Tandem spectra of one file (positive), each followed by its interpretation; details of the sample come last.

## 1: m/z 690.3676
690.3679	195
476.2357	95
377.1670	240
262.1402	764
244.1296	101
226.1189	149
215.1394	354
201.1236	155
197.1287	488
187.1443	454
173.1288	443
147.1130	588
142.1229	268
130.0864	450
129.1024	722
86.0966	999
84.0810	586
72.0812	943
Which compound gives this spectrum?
Likely formula C29H51N7O12 ([M+H]+, ion C29H52N7O12+). Estimated probability 0.92. Elutes at 40 s.
Assigned peaks: 72.0812 C4H10N+; 84.0810 C5H10N+; 86.0966 C5H12N+; 129.1024 C6H13N2O+; 130.0864 C6H12NO2+; 142.1229 C8H16NO+; 147.1130 C6H15N2O2+; 173.1288 C8H17N2O2+; 187.1443 C9H19N2O2+; 197.1287 C10H17N2O2+; 201.1236 C9H17N2O3+; 215.1394 C10H19N2O3+; 226.1189 C10H16N3O3+; 244.1296 C10H18N3O4+; 262.1402 C10H20N3O5+; 476.2357 C19H34N5O9+; 690.3679 C29H52N7O12+ (precursor)

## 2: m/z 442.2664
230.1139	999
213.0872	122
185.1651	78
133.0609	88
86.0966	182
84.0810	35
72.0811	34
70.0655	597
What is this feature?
Likely formula C20H35N5O6 ([M+H]+, ion C20H36N5O6+). Estimated probability 1.00. Elutes at 40 s.
Assigned peaks: 70.0655 C4H8N+; 86.0966 C5H12N+; 133.0609 C4H9N2O3+; 185.1651 C10H21N2O+; 213.0872 C9H13N2O4+; 230.1139 C9H16N3O4+
Structure candidates for C20H35N5O6 [M+H]+, most likely first: CC(C)CC(N)C(=O)NC(C(=O)N1CCCC1C(=O)NC(CC(N)=O)C(=O)O)C(C)C (in silico), p=0.07; CCC(C)C(N)C(=O)NC(C(=O)N1CCCC1C(=O)NC(CC(N)=O)C(=O)O)C(C)C (in silico), p=0.04; other, p=0.89

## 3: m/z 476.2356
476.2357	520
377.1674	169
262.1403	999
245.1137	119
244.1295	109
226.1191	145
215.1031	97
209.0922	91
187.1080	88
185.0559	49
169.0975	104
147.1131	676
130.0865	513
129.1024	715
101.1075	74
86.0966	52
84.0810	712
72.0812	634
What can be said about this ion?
Likely formula C19H33N5O9 ([M+H]+, ion C19H34N5O9+). Estimated probability 1.00. Elutes at 40 s.
Assigned peaks: 72.0812 C4H10N+; 84.0810 C5H10N+; 86.0966 C5H12N+; 101.1075 C5H13N2+; 129.1024 C6H13N2O+; 130.0865 C6H12NO2+; 147.1131 C6H15N2O2+; 169.0975 C8H13N2O2+; 185.0559 C7H9N2O4+; 187.1080 C8H15N2O3+; 209.0922 C10H13N2O3+; 215.1031 C9H15N2O4+; 226.1191 C10H16N3O3+; 244.1295 C10H18N3O4+; 245.1137 C10H17N2O5+; 262.1403 C10H20N3O5+; 377.1674 C14H25N4O8+ (C5H9NO lost); 476.2357 C19H34N5O9+ (precursor)
Structure candidates for C19H33N5O9 [M+H]+, most likely first: CC(C)C(N)C(=O)NC(CC(=O)O)C(=O)NC(CC(=O)O)C(=O)NC(CCCCN)C(=O)O (in silico), p=0.19; other, p=0.81

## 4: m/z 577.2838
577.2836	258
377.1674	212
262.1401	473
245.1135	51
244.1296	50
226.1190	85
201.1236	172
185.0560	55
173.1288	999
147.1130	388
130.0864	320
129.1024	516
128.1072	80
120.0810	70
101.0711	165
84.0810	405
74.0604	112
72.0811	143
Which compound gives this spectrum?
Likely formula C23H40N6O11 ([M+H]+, ion C23H41N6O11+). Likely class: Carboxylic acids and derivatives. Estimated probability 0.99. Elutes at 41 s.
Assigned peaks: 72.0811 C4H10N+; 74.0604 C3H8NO+; 84.0810 C5H10N+; 101.0711 C4H9N2O+; 120.0810 C8H10N+; 128.1072 C7H14NO+; 129.1024 C6H13N2O+; 130.0864 C6H12NO2+; 147.1130 C6H15N2O2+; 173.1288 C8H17N2O2+; 185.0560 C7H9N2O4+; 201.1236 C9H17N2O3+; 226.1190 C10H16N3O3+; 244.1296 C10H18N3O4+; 245.1135 C10H17N2O5+; 262.1401 C10H20N3O5+; 377.1674 C14H25N4O8+; 577.2836 C23H41N6O11+ (precursor)
Structure candidates for C23H40N6O11 [M+H]+, most likely first: CC(C)C(NC(=O)C(N)C(C)O)C(=O)NC(CC(=O)O)C(=O)NC(CC(=O)O)C(=O)NC(CCCCN)C(=O)O (in silico), p=0.13; other, p=0.87

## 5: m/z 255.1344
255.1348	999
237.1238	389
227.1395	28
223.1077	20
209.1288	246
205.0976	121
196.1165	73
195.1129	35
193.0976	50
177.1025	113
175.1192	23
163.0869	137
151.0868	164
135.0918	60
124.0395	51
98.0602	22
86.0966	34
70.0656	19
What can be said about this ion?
Likely formula C12H18N2O4 ([M+H]+, ion C12H19N2O4+). Estimated probability 0.82. Elutes at 41 s.
Assigned peaks: 70.0656 C4H8N+; 86.0966 C5H12N+; 98.0602 C5H8NO+; 124.0395 C6H6NO2+; 135.0918 C8H11N2+; 151.0868 C8H11N2O+; 163.0869 C9H11N2O+ (C3H8O3 lost); 177.1025 C10H13N2O+ (C2H6O3 lost); 193.0976 C10H13N2O2+ (C2H6O2 lost); 195.1129 C10H15N2O2+ (C2H4O2 lost); 205.0976 C11H13N2O2+ (CH6O2 lost); 209.1288 C11H17N2O2+ (CH2O2 lost); 223.1077 C11H15N2O3+ (CH4O lost); 227.1395 C11H19N2O3+ (CO lost); 237.1238 C12H17N2O3+ (H2O lost); 255.1348 C12H19N2O4+ (precursor)

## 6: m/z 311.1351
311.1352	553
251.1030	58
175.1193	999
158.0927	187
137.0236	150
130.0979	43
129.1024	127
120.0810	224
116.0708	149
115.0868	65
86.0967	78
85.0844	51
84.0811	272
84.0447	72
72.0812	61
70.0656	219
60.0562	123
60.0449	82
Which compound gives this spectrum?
Likely formula C13H18N4O5 ([M+H]+, ion C13H19N4O5+). Estimated probability 0.97. Elutes at 43 s.
Assigned peaks: 60.0449 C2H6NO+; 70.0656 C4H8N+; 72.0812 C4H10N+; 84.0447 C4H6NO+; 84.0811 C5H10N+; 86.0967 C5H12N+; 115.0868 C5H11N2O+; 116.0708 C5H10NO2+; 120.0810 C8H10N+; 129.1024 C6H13N2O+; 130.0979 C5H12N3O+; 137.0236 C7H5O3+; 158.0927 C6H12N3O2+; 175.1193 C6H15N4O2+; 251.1030 C12H15N2O4+ (CH4N2O lost); 311.1352 C13H19N4O5+ (precursor)
Structure candidates for C13H18N4O5 [M+H]+, most likely first: N=C(N)NCCCC(NC(=O)c1ccc(O)cc1O)C(=O)O (in silico), p=0.05; N=C(N)NCCCC(NC(=O)c1cc(O)ccc1O)C(=O)O (in silico), p=0.05; N=C(N)NCCCC(NC(=O)c1cccc(O)c1O)C(=O)O (in silico), p=0.03; other, p=0.87

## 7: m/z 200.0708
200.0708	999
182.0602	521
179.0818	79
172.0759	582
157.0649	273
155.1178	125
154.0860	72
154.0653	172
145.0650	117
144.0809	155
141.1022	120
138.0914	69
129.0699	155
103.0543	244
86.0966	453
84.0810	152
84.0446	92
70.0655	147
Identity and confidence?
Ion formula C12H10NO2+; adduct and structure open. Estimated probability 0.99. Elutes at 44 s.
Assigned peaks: 84.0446 C4H6NO+; 103.0543 C8H7+ (C4H3NO2 lost); 129.0699 C10H9+ (C2HNO2 lost); 144.0809 C10H10N+ (C2O2 lost); 145.0650 C10H9O+ (C2HNO lost); 154.0653 C11H8N+ (CH2O2 lost); 157.0649 C11H9O+ (HNCO lost); 172.0759 C11H10NO+ (CO lost); 182.0602 C12H8NO+ (H2O lost); 200.0708 C12H10NO2+ (precursor)
Structure candidates, most likely first: 1-(2-phenylethenyl)pyrrole-2,5-dione, O=C1C=CC(=O)N1C=Cc1ccccc1 as [M+H]+, p=0.39; 1-(2-hydroxy-2-phenylethyl)pyrrole-2,5-dione, O=C1C=CC(=O)N1CC(O)c1ccccc1 as [M+H-H2O]+, p=0.14; 1-(7-bicyclo[4.2.0]octa-1,3,5-trienyl)pyrrole-2,5-dione, O=C1C=CC(=O)N1C1Cc2ccccc21 as [M+H]+, p=0.05; other, p=0.42

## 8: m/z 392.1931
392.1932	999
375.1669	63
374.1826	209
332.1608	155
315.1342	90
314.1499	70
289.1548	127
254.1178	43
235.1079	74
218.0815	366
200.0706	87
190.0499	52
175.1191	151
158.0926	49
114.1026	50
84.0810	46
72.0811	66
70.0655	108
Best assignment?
Ion formula C18H26N5O5+; adduct and structure open. Estimated probability 0.96. Elutes at 45 s.
Assigned peaks: 70.0655 C4H8N+; 72.0811 C4H10N+; 84.0810 C5H10N+; 114.1026 C5H12N3+; 158.0926 C6H12N3O2+; 175.1191 C6H15N4O2+; 190.0499 C10H8NO3+; 200.0706 C12H10NO2+; 218.0815 C12H12NO3+; 235.1079 C12H15N2O3+; 254.1178 C16H16NO2+; 289.1548 C16H21N2O3+; 314.1499 C17H20N3O3+ (CH6N2O2 lost); 315.1342 C17H19N2O4+ (CH7N3O lost); 332.1608 C17H22N3O4+ (CH4N2O lost); 374.1826 C18H24N5O4+ (H2O lost); 375.1669 C18H23N4O5+ (NH3 lost); 392.1932 C18H26N5O5+ (precursor)

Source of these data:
Species named by the depositors: Bacteria
Acquired on: Q Exactive
Strain: JB182
Project: Cheese culture extracts 20190516
MassIVE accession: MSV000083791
